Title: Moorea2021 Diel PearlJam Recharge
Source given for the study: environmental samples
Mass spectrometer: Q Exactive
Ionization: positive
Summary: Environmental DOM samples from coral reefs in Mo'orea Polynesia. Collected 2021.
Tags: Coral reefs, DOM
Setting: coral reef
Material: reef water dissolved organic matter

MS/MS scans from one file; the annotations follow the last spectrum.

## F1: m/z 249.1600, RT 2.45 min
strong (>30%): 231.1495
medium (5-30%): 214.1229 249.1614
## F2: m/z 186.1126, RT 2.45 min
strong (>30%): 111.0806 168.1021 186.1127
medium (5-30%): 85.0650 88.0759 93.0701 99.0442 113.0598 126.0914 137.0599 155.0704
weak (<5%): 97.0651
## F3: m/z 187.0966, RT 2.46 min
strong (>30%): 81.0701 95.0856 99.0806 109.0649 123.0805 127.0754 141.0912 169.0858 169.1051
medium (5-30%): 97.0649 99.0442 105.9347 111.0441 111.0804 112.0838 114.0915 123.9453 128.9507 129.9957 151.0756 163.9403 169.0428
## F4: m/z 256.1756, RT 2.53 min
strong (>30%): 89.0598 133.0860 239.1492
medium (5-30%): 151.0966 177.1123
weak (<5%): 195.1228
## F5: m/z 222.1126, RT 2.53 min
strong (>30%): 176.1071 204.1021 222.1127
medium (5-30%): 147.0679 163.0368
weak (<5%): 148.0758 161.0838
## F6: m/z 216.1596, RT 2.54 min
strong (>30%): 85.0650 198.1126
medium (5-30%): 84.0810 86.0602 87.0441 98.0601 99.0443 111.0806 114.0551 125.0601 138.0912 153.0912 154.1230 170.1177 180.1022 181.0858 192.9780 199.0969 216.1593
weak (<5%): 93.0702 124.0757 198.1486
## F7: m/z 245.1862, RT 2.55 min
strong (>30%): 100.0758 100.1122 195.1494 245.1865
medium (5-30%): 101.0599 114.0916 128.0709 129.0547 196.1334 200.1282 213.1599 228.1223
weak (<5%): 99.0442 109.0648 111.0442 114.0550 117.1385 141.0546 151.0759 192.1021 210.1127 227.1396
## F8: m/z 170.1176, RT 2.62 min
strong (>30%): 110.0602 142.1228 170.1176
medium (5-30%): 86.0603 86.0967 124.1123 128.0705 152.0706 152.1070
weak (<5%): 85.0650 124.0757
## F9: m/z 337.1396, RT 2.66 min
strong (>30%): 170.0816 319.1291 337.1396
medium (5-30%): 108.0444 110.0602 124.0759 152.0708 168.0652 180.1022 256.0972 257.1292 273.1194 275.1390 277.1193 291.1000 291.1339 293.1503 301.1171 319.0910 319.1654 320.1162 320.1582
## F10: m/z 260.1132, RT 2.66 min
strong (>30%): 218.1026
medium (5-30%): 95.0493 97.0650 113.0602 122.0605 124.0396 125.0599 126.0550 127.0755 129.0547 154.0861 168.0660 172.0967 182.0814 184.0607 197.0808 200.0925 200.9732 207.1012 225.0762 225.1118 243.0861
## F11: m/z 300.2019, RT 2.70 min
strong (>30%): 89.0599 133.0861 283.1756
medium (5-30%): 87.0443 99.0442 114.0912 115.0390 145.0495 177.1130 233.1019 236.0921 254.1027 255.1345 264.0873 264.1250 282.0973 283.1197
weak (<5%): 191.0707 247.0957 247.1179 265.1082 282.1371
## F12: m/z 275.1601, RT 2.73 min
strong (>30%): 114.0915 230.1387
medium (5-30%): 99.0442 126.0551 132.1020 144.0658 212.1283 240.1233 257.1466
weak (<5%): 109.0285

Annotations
F1 (249.1600): Likely formula C14H20N2O2 ([M+H]+, ion C14H21N2O2+).
F2 (186.1126): Composition C9H16NO3+; not identified further.
F3 (187.0966): Likely formula C9H14O4 ([M+H]+, ion C9H15O4+).
F4 (256.1756): C10H22O6, seen as [M+NH4]+; assigned to pentaethylene glycol, OCCOCCOCCOCCOCCO. Likely class: Organooxygen compounds.
Candidates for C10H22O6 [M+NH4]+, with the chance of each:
pentaethylene glycol, OCCOCCOCCOCCOCCO (91%)
none of these (9%)
F5 (222.1126): Fragment formulas: 204.1021 C12H14NO2+, 176.1071 C11H14NO+, 148.0758 C9H10NO+. Composition C12H16NO3+; not identified further. (p = 1.00)
F6 (216.1596): Composition C11H22NO3+; not identified further.
F7 (245.1862): Assigned ions: 195.1494 C11H19N2O+, 101.0599 C5H9O2+, 100.1122 C6H14N+, 100.0758 C5H10NO+. Likely formula C12H24N2O3 ([M+H]+, ion C12H25N2O3+). Likely class: Fatty Acyls. (p = 0.96)
F8 (170.1176): Fragment formulas: 152.1070 C9H14NO+, 142.1228 C8H16NO+, 128.0705 C6H10NO2+, 124.1123 C8H14N+, 110.0602 C6H8NO+, 86.0967 C5H12N+. Composition C9H16NO2+; not identified further. Likely class: Fatty Acyls. (p = 1.00)
F9 (337.1396): Likely formula C16H20N2O6 ([M+H]+, ion C16H21N2O6+). (p = 0.73)
F10 (260.1132): Peaks explained: 218.1026 C9H16NO5+, 200.0925 C9H14NO4+, 129.0547 C6H9O3+, 127.0755 C7H11O2+, 126.0550 C6H8NO2+, 124.0396 C6H6NO2+. Composition C11H18NO6+; not identified further. (p = 0.91)
F11 (300.2019): Peaks explained: 283.1756 C12H27O7+, 133.0861 C6H13O3+, 89.0599 C4H9O2+. C12H26O7, seen as [M+NH4]+; assigned to Hexaethylene glycol, OCCOCCOCCOCCOCCOCCO. Likely class: Organooxygen compounds. (p = 0.90).
Candidates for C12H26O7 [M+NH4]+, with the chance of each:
Hexaethylene glycol, OCCOCCOCCOCCOCCOCCO (90%)
none of these (10%)
F12 (275.1601): Likely formula C12H22N2O5 ([M+H]+, ion C12H23N2O5+). (p = 0.88)
